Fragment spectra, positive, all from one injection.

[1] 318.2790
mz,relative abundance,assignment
58.0656,17,C3H8N+
81.0700,1,
91.0542,49,C7H7+
93.0698,1,
95.0855,2,
119.0854,1,
162.0912,1,
226.2165,29,C14H28NO+ (loss of C7H8)
300.1616,1,
300.2004,1,
318.2787,100,precursor
Call: Ion formula C21H36NO+; adduct and structure open. Likely class: Benzene and substituted derivatives. (p = 1.00). tR 278 s.

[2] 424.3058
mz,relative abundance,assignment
81.0700,7,C6H9+
95.0855,8,C7H11+
107.0854,7,C8H11+
119.0855,8,C9H11+
123.0804,7,C8H11O+
125.0960,7,
159.1168,7,C12H15+
211.1480,12,C16H19+
229.1587,15,
243.1740,6,
277.1948,7,
283.2056,8,
293.1900,12,
317.2257,7,
335.2368,43,C24H31O+ (loss of H11NO4)
353.2475,100,C24H33O2+ (loss of H9NO3)
371.2579,79,C24H35O3+ (loss of 2 H2O + NH3)
424.3051,15,precursor
Call: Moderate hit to 3-Dehydrocholic acid, OC1CC2CC(=O)CCC2(C)C2CC(O)C3(C)C(C(C)CCC(=O)O)CCC3C12; C24H38O5 as [M+NH4]+. The formula is firmer than the structure. tR 280 s.

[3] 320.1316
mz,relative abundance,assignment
93.0700,3,
95.0855,8,C7H11+
109.1014,4,
119.0854,3,
120.0807,7,C8H10N+
137.0962,4,C9H13O+
155.1066,15,C9H15O2+
166.0862,5,C9H12NO2+
206.0634,100,C11H12NOS+
207.0712,11,C11H13NOS+•
302.2138,2,
320.1308,43,precursor
Call: Best formula C17H21NO3S as [M+H]+; not identified further. tR 294 s.

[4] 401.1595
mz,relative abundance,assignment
81.0701,4,
95.0855,6,C7H11+
107.0855,4,
109.1012,4,
121.1011,4,
123.0440,100,C7H7O2+
145.1013,4,
147.0440,14,C9H7O2+
147.1165,4,
151.0755,4,
167.0703,16,C9H11O3+
179.0702,15,C10H11O3+
191.0701,4,
221.1172,23,C13H17O3+
267.1227,35,C14H19O5+
313.1070,38,C18H17O5+ (loss of C4H8O2)
355.1541,7,C21H23O5+ (loss of CH2O2)
383.1486,14,C22H23O6+ (loss of H2O)
Call: Ion formula C22H25O7+; adduct and structure open. (p = 0.97). tR 304 s.

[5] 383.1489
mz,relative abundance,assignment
81.0700,16,C6H9+
95.0855,23,C7H11+
107.0855,14,C8H11+
109.1012,19,C8H13+
119.0856,11,C9H11+
121.1012,16,
123.0440,80,C7H7O2+
133.1011,14,
135.1168,14,
145.1012,13,
147.1169,13,
159.1171,12,C12H15+
161.1324,14,C12H17+
191.0703,12,C11H11O3+
313.1069,100,C18H17O5+ (loss of C4H6O)
355.1540,13,C21H23O5+ (loss of CO)
365.3206,16,
383.1477,15,precursor
Call: Ion formula C22H23O6+; adduct and structure open. This ion alone may not settle the call. (p = 0.93). tR 305 s.

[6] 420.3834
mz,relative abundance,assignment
81.0700,43,C6H9+
83.0856,21,C6H11+
95.0855,57,C7H11+
107.0854,32,C8H11+
109.1012,52,C8H13+
121.1012,37,
123.1167,26,C9H15+
127.1117,32,C8H15O+
135.1167,45,
149.1324,41,C11H17+
163.1481,33,C12H19+
177.1638,23,C13H21+
189.1637,30,C14H21+
203.1792,32,C15H23+
367.3361,49,C27H43+ (loss of 2 H2O + NH3)
384.2984,21,
385.3472,30,C27H45O+ (loss of H2O + NH3)
420.3832,100,precursor
Call: Ion formula probably C27H50NO2+. (p = 0.90). tR 308 s.

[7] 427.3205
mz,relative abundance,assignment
69.0702,32,C5H9+
81.0700,62,C6H9+
83.0856,31,C6H11+
93.0698,35,C7H9+
95.0855,83,C7H11+
105.0698,33,C8H9+
107.0855,58,C8H11+
109.1011,56,C8H13+
119.0856,43,C9H11+
121.1011,56,
123.1167,33,C9H15+
133.1010,42,
135.1169,41,
145.1013,44,
147.1168,42,
159.1167,45,C12H15+
409.3091,59,
427.3212,100,precursor
Call: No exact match. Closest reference: Dehydroeburicoic acid, C=C(CCC(C(=O)O)C1CCC2(C)C3=CCC4C(C)(CCC(O)C4(C)C)C3=CCC12C)C(C)C ([M+H]+ 469.3676), shifted by -42.0470 (-C3H6). So [M+H]+ of C28H42O3. The link is tentative. tR 309 s.

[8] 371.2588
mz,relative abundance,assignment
67.0546,22,C5H7+
69.0701,17,C5H9+
81.0700,40,C6H9+
93.0700,19,C7H9+
95.0855,53,C7H11+
105.0699,24,C8H9+
107.0854,31,C8H11+
109.1012,37,C8H13+
119.0857,20,C9H11+
121.1010,31,
133.1010,24,
135.1166,19,
145.1011,23,
147.1167,24,
159.1171,29,C12H15+
335.2361,30,C24H31O+ (loss of 2 H2O)
353.2469,53,C24H33O2+ (loss of H2O)
371.2563,100,precursor
Call: Level 3: related to the [M+H-H2O]+ ion of Deoxycholic acid, CC(CCC(=O)O)C1CCC2C3CCC4CC(O)CCC4(C)C3CC(O)C12C, with -H4 (-4.0313 Da). That gives C24H35O3+. The scaffold is a hypothesis. tR 311 s.

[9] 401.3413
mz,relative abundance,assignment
81.0700,67,C6H9+
83.0856,64,
93.0698,45,C7H9+
95.0855,100,C7H11+
97.1012,48,
107.0491,53,
107.0854,74,C8H11+
109.1011,82,C8H13+
121.1011,60,
125.0960,47,
133.1011,49,
135.1166,41,
145.1012,48,
147.1168,65,
159.1169,56,C12H15+
161.1325,52,C12H17+
255.2108,46,C19H27+
383.3313,71,C27H43O+ (loss of H2O)
Call: Level 3: C27H44O2 | [M+H]+ | 24-oxocholesterol (LMST01010133) or isomer | CC(C)C(=O)CCC(C)C1CCC2C3CC=C4CC(O)CCC4(C)C3CCC12C. tR 313 s.

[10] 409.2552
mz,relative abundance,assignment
81.0700,12,C6H9+
83.0856,5,C6H11+
93.0698,6,C7H9+
95.0855,13,C7H11+
107.0854,10,C8H11+
109.1012,9,C8H13+
119.0856,8,C9H11+
121.1011,8,
123.1167,5,C9H15+
133.1011,5,
135.1166,5,
145.1010,6,
147.1169,6,
157.1015,6,C12H13+
159.1169,7,C12H15+
187.1478,5,C14H19+
391.2956,6,
409.2576,100,precursor
Call: Ion C21H38NaO6+; neutral C21H38O6, RDBE 3; structure open. tR 315 s.

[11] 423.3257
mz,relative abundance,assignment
69.0702,39,C5H9+
81.0700,79,C6H9+
93.0700,44,C7H9+
95.0855,100,C7H11+
105.0699,44,C8H9+
107.0855,68,C8H11+
109.1011,93,C8H13+
119.0855,60,C9H11+
121.1011,65,
123.1166,41,C9H15+
133.1012,58,
135.1167,55,
145.1010,39,
147.1165,49,
157.1013,40,C12H13+
159.1167,47,C12H15+
161.1325,43,C12H17+
423.3240,94,precursor
Call: Level 3: related to the [M+H-H2O]+ ion of Trametenolic acid, CC(C)=CCCC(C(=O)O)C1CCC2(C)C3=C(CCC12C)C1(C)CCC(O)C(C)(C)C1CC3, with -CH4 (-16.0313 Da). That gives C29H43O2+. The scaffold is a hypothesis. tR 316 s.

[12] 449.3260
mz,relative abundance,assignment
81.0699,36,C6H9+
93.0699,28,C7H9+
95.0854,48,C7H11+
107.0855,33,C8H11+
109.1012,27,C8H13+
121.1012,28,
133.1010,28,
145.1009,30,
147.1167,35,
159.1164,32,C12H15+
161.1322,52,C12H17+
255.2105,37,
271.2058,56,C19H27O+
273.2211,100,C19H29O+
289.2160,37,
395.2945,50,C27H39O2+ (loss of 3 H2O)
413.3052,57,C27H41O3+ (loss of 2 H2O)
431.3185,31,
Call: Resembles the [M+H-H2O]+ spectrum of cholic acid (CC(CCC(=O)O)C1CCC2C3C(O)CC4CC(O)CCC4(C)C3CC(O)C12C, m/z 391.2843); the precursor differs by +C3H6O. Ion formula C27H45O5+. The scaffold is a hypothesis. tR 318 s.

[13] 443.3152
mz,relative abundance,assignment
69.0702,51,C5H9+
81.0700,91,C6H9+
83.0856,51,C6H11+
93.0699,48,C7H9+
95.0855,100,C7H11+
107.0856,83,C8H11+
109.1012,90,C8H13+
119.0856,57,C9H11+
121.1012,80,
133.1010,69,
135.1167,52,
145.1013,56,
147.1167,64,
149.0962,52,C10H13O+
159.1166,54,C12H15+
161.1324,46,C12H17+
425.3003,55,
443.3103,94,precursor
Call: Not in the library, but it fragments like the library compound (CC1(C(=O)O)CCC2(C)CCC3(C)C(=C2C1)CC(=O)C1C2(C)CCC(=O)C(C)(C)C2CCC13C) offset by -26.0157 = -C2H2. So [M+H]+ of C28H42O4. Probably C2H2 fewer; the site is not known. The scaffold is a hypothesis. tR 319 s.

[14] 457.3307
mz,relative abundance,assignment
81.0700,31,C6H9+
93.0700,18,C7H9+
95.0855,40,C7H11+
107.0855,29,C8H11+
109.1012,31,C8H13+
119.0855,21,C9H11+
121.1012,26,
133.1011,22,
135.1168,20,
147.1167,18,
159.1165,20,C12H15+
173.0959,20,C12H13O+
175.1480,30,C13H19+
177.1641,19,
193.1585,23,C13H21O+
245.1535,23,
439.3226,29,
457.3326,100,precursor
Call: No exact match. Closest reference: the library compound, CC(C(O)C=CC(C)(C)O)C1CCC2(C)C3C(=O)C=C4C(CCC(O)C4(C)C)C3(C)CCC12C ([M+H]+ 473.3625), shifted by -16.0313 (-CH4). That gives C29H44O4 ([M+H]+). The formula is firmer than the structure. tR 320 s.

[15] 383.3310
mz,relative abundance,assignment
81.0700,44,C6H9+
83.0856,45,C6H11+
93.0699,29,C7H9+
95.0855,53,C7H11+
97.1012,27,
107.0855,37,C8H11+
109.1011,66,C8H13+
121.1011,30,
125.0961,27,
127.1116,41,C8H15O+
133.1010,31,
135.1168,41,
145.1012,26,
147.1167,37,
159.1167,32,C12H15+
161.1325,34,C12H17+
365.3224,37,
383.3332,100,precursor
Call: [M+H-H2O]+ of 24-oxocholesterol (LMST01010133) (C27H44O2); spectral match. CC(C)C(=O)CCC(C)C1CCC2C3CC=C4CC(O)CCC4(C)C3CCC12C. Belongs to Lipids and lipid-like molecules > Steroids and steroid derivatives. tR 325 s.

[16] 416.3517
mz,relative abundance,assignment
81.0700,13,C6H9+
93.0698,6,C7H9+
95.0855,14,C7H11+
97.1012,7,C7H13+
107.0855,11,C8H11+
109.1011,12,C8H13+
119.0854,6,C9H11+
121.1011,9,
133.1010,7,
135.1167,12,
147.1167,10,
149.1324,11,C11H17+
161.1323,9,C12H17+
163.1479,7,C12H19+
175.1479,6,C13H19+
215.1794,8,C16H23+
399.3256,33,C27H43O2+ (loss of NH3)
416.3526,100,precursor
Call: Ion formula C27H46NO2+; adduct and structure open. Likely class: Steroids and steroid derivatives. (p = 0.99). tR 326 s.

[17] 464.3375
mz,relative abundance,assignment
81.0699,8,C6H9+
93.0698,8,C7H9+
95.0856,9,C7H11+
105.0699,8,C8H9+
107.0853,11,C8H11+
109.1011,12,C8H13+
119.0854,7,C9H11+
133.1012,7,
147.1168,8,
159.1167,9,C12H15+
267.1743,15,
269.1896,10,
365.2827,17,C26H37O+ (loss of CH9NO4)
366.3232,7,
383.2943,31,C26H39O2+ (loss of CH7NO3)
393.2785,28,C27H37O2+ (loss of H9NO3)
411.2889,100,C27H39O3+ (loss of 2 H2O + NH3)
429.2990,42,C27H41O4+ (loss of H2O + NH3)
Call: C27H46NO5+; most likely C27H42O5 as [M+NH4]+. No structure assigned. (p = 0.80). tR 335 s.

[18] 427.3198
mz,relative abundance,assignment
69.0701,7,C5H9+
81.0699,12,C6H9+
83.0856,7,C6H11+
93.0698,9,C7H9+
95.0855,16,C7H11+
107.0854,13,C8H11+
109.1011,14,C8H13+
119.0854,9,C9H11+
121.1011,13,
123.1167,9,C9H15+
133.1009,9,
135.1166,8,
147.1168,10,
149.0960,9,C10H13O+
201.1270,12,
219.1378,21,
409.3070,7,
427.3194,100,precursor
Call: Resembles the [M+H-H2O]+ spectrum of enoxolone (CC1(C(=O)O)CCC2(C)CCC3(C)C(=CC(=O)C4C5(C)CCC(O)C(C)(C)C5CCC43C)C2C1, m/z 453.3363); the precursor differs by -C2H2. Ion formula C28H43O3+. The scaffold is a hypothesis. tR 336 s.

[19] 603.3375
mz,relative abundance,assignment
55.0547,11,C4H7+
67.0545,9,C5H7+
79.0544,7,C6H7+
81.0700,7,C6H9+
83.0856,19,C6H11+
93.0700,6,C7H9+
97.1011,59,C7H13+
107.0854,17,C8H11+
125.0960,82,C8H13O+
135.0801,8,C9H11O+
153.0911,25,C9H13O2+
171.1015,14,C9H15O3+
189.1118,64,C9H17O4+
227.1276,100,C12H19O4+
245.1377,11,C12H21O5+
379.2109,9,C21H31O6+
397.2218,38,C21H33O7+
415.2319,38,C21H35O8+
Call: Ion formula C30H51O12+; adduct and structure open. (p = 0.97). tR 337 s.

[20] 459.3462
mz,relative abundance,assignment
69.0702,19,C5H9+
81.0700,38,C6H9+
83.0857,19,C6H11+
93.0699,25,C7H9+
95.0855,47,C7H11+
105.0696,19,C8H9+
107.0856,31,C8H11+
109.1012,42,C8H13+
119.0855,24,C9H11+
121.1011,26,
123.1168,19,C9H15+
133.1011,26,
135.1174,19,
147.1168,19,
159.1165,18,C12H15+
161.1324,21,C12H17+
441.3376,100,C29H45O3+ (loss of H2O)
459.3429,57,precursor
Call: Level 3: related to the [M+H-H2O]+ ion of cholestan-6-oxo-3,5-diol (LMST01010126), CC(C)CCCC(C)C1CCC2C3CC(=O)C4(O)CC(O)CCC4(C)C3CCC12C, with +C2H2O2 (+58.0055 Da). That gives C29H47O4+. The formula is firmer than the structure. tR 343 s.

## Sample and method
Source given for the study: environmental samples
Acquired on: Q Exactive
Study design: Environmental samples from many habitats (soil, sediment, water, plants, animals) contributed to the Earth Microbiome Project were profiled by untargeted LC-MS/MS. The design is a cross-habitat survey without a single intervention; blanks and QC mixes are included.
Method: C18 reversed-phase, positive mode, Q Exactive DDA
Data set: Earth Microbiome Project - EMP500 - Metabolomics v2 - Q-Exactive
